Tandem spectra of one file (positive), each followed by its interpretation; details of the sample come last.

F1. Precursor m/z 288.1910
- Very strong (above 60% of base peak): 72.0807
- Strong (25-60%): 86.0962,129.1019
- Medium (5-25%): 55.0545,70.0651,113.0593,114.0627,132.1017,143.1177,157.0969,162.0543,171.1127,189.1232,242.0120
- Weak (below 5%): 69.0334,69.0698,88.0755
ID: Ion C13H26N3O4+, likely [M+H]+ of C13H25N3O4; structure open. Class: Polypeptides. Retention time: 3.8 min.
Peaks:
  m/z 55.0545 C4H7+
  m/z 70.0651 C4H8N+
  m/z 72.0807 C4H10N+
  m/z 86.0962 C5H12N+
  m/z 113.0593 C6H9O2+
  m/z 129.1019 C6H13N2O+
  m/z 132.1017 C6H14NO2+
  m/z 143.1177 C7H15N2O+
  m/z 157.0969 C7H13N2O2+
  m/z 171.1127 C8H15N2O2+
  m/z 189.1232 C8H17N2O3+
Possible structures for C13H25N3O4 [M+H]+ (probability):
  Val-Gly-Ile, CCC(C)C(NC(=O)CNC(=O)C(N)C(C)C)C(=O)O (0.36)
  Val-Gly-Leu, CC(C)CC(NC(=O)CNC(=O)C(N)C(C)C)C(=O)O (0.09)
  not listed (0.55)

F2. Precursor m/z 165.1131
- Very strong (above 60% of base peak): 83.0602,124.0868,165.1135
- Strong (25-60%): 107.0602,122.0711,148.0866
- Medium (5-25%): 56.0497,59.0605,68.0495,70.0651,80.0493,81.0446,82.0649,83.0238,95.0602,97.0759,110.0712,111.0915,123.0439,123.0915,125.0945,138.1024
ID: The ion is C8H13N4+. Retention time: 4.1 min.
Peaks:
  m/z 56.0497 C3H6N+
  m/z 59.0605 C2H7N2+
  m/z 68.0495 C4H6N+
  m/z 70.0651 C4H8N+
  m/z 80.0493 C5H6N+
  m/z 81.0446 C4H5N2+
  m/z 82.0649 C5H8N+
  m/z 83.0602 C4H7N2+
  m/z 95.0602 C5H7N2+
  m/z 97.0759 C5H9N2+
  m/z 107.0602 C6H7N2+
  m/z 110.0712 C5H8N3+
  m/z 111.0915 C6H11N2+
  m/z 122.0711 C6H8N3+
  m/z 123.0915 C7H11N2+
  m/z 124.0868 C6H10N3+
  m/z 138.1024 C7H12N3+
  m/z 148.0866 C8H10N3+
  m/z 165.1135 precursor

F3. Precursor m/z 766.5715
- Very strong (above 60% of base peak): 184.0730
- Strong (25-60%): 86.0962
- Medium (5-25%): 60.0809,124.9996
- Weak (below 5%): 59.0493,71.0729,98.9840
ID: [M+H]+ of PC O-36:5, C44H80NO7P (rule-based lipid annotation). Sum composition; the individual chains are not resolved. Retention time: 3.8 min.
Peaks:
  m/z 60.0809 C3H10N+
  m/z 86.0962 C5H12N+
  m/z 124.9996 C2H6O4P+
  m/z 184.0730 C5H15NO4P+

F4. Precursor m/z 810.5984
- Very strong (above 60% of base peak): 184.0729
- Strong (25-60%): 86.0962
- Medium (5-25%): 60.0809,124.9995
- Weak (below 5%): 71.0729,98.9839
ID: Lipid: PC 38:4 (C46H84NO8P, [M+H]+). Retention time: 4.0 min.
Peaks:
  m/z 60.0809 C3H10N+
  m/z 86.0962 C5H12N+
  m/z 124.9995 C2H6O4P+
  m/z 184.0729 C5H15NO4P+

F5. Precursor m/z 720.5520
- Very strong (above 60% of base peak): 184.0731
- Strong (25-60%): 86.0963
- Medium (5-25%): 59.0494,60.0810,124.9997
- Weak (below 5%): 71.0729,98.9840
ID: Lipid: PC 31:0 (C39H78NO8P, [M+H]+). Retention time: 4.0 min.
Peaks:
  m/z 59.0494 C3H7O+
  m/z 60.0810 C3H10N+
  m/z 86.0963 C5H12N+
  m/z 124.9997 C2H6O4P+
  m/z 184.0731 C5H15NO4P+

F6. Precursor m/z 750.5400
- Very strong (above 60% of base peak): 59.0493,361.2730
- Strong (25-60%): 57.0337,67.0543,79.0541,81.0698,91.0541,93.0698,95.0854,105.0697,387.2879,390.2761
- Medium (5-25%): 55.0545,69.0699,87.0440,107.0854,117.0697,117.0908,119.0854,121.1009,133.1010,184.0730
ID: The ion is C43H77NO7P+. Class: Glycerophospholipids. Retention time: 4.1 min.
Peaks:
  m/z 55.0545 C4H7+
  m/z 57.0337 C3H5O+
  m/z 59.0493 C3H7O+
  m/z 67.0543 C5H7+
  m/z 69.0699 C5H9+
  m/z 79.0541 C6H7+
  m/z 81.0698 C6H9+
  m/z 87.0440 C4H7O2+
  m/z 91.0541 C7H7+
  m/z 93.0698 C7H9+
  m/z 95.0854 C7H11+
  m/z 105.0697 C8H9+
  m/z 107.0854 C8H11+
  m/z 117.0697 C9H9+
  m/z 117.0908 C6H13O2+
  m/z 119.0854 C9H11+
  m/z 121.1009 C9H13+
  m/z 133.1010 C10H13+
  m/z 184.0730 C5H15NO4P+
  m/z 361.2730 C23H37O3+
  m/z 387.2879 C25H39O3+
  m/z 390.2761 C20H41NO4P+

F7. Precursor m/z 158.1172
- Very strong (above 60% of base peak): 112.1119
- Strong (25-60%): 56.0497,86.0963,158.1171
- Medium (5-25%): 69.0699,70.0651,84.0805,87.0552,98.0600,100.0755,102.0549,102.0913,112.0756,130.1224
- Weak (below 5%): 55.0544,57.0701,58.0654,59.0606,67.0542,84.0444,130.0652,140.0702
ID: Ion C8H16NO2+, likely [M+H]+ of C8H15NO2; structure open. Class: Carboxylic acids and derivatives. Retention time: 4.0 min.
Peaks:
  m/z 56.0497 C3H6N+
  m/z 69.0699 C5H9+
  m/z 70.0651 C4H8N+
  m/z 84.0444 C4H6NO+
  m/z 84.0805 C5H10N+
  m/z 86.0963 C5H12N+
  m/z 98.0600 C5H8NO+
  m/z 100.0755 C5H10NO+
  m/z 102.0549 C4H8NO2+
  m/z 102.0913 C5H12NO+
  m/z 112.0756 C6H10NO+
  m/z 112.1119 C7H14N+
  m/z 130.1224 C7H16NO+
  m/z 158.1171 precursor
Possible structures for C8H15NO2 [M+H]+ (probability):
  2-(ethenylamino)-4-methylpentanoic acid, C=CNC(CC(C)C)C(=O)O (0.13)
  2-methyl-4-(2-methylpropyl)-1,3-oxazolidin-5-one, CC(C)CC1NC(C)OC1=O (0.04)
  not listed (0.83)

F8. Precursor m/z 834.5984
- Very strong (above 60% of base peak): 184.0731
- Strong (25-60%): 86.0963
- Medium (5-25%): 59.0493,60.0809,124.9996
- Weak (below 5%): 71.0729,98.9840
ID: phosphatidylcholine; PC 40:6; C48H84NO8P; [M+H]+. Retention time: 3.8 min.
Peaks:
  m/z 59.0493 C3H7O+
  m/z 60.0809 C3H10N+
  m/z 86.0963 C5H12N+
  m/z 124.9996 C2H6O4P+
  m/z 184.0731 C5H15NO4P+

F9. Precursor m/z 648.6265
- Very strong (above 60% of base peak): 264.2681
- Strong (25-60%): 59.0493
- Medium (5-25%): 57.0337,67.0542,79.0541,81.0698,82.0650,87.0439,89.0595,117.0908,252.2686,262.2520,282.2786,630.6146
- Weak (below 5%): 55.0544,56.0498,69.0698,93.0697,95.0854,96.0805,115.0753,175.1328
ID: Level 3: Cer 18:1;O2/24:1 | C42H81NO3 | [M+H]+. Retention time: 3.8 min.
Peaks:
  m/z 57.0337 C3H5O+
  m/z 59.0493 C3H7O+
  m/z 67.0542 C5H7+
  m/z 69.0698 C5H9+
  m/z 79.0541 C6H7+
  m/z 81.0698 C6H9+
  m/z 82.0650 C5H8N+
  m/z 87.0439 C4H7O2+
  m/z 93.0697 C7H9+
  m/z 95.0854 C7H11+
  m/z 115.0753 C6H11O2+
  m/z 117.0908 C6H13O2+
  m/z 252.2686 C17H34N+
  m/z 262.2520 C18H32N+
  m/z 264.2681 C18H34N+
  m/z 282.2786 C18H36NO+

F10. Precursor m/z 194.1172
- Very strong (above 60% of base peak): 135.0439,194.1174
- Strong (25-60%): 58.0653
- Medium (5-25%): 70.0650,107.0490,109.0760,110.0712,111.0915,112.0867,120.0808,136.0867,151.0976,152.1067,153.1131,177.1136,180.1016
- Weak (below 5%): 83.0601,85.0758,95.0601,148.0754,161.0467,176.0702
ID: Ion C11H16NO2+, likely [M+H]+ of C11H15NO2; structure open. Retention time: 4.0 min.
Peaks:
  m/z 58.0653 C3H8N+
  m/z 70.0650 C4H8N+
  m/z 107.0490 C7H7O+
  m/z 120.0808 C8H10N+
  m/z 135.0439 C8H7O2+
  m/z 148.0754 C9H10NO+
  m/z 152.1067 C9H14NO+
  m/z 180.1016 C10H14NO2+
  m/z 194.1174 precursor

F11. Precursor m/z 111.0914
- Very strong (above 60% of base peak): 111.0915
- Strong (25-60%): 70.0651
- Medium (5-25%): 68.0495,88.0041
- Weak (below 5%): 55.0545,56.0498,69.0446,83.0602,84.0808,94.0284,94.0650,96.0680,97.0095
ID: The ion is C6H11N2+. Retention time: 3.8 min.
Peaks:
  m/z 55.0545 C4H7+
  m/z 68.0495 C4H6N+
  m/z 69.0446 C3H5N2+
  m/z 70.0651 C4H8N+
  m/z 83.0602 C4H7N2+
  m/z 94.0650 C6H8N+
  m/z 111.0915 precursor

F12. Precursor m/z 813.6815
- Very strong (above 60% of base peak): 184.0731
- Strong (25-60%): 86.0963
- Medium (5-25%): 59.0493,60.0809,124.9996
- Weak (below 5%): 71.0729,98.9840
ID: Lipid: SM 42:2;O2 (C47H93N2O6P, [M+H]+). Sum composition; the individual chains are not resolved. Retention time: 4.0 min.
Peaks:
  m/z 59.0493 C3H7O+
  m/z 60.0809 C3H10N+
  m/z 86.0963 C5H12N+
  m/z 124.9996 C2H6O4P+
  m/z 184.0731 C5H15NO4P+

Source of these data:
Organism or sample type: Mus musculus
Mass spectrometer: Q Exactive
Method: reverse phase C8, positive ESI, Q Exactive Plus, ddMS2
Time: 89 days post infection
Treatment: uninfected control
Material: colon contents
Data set: Mice GIMap Large-Intestine Positive
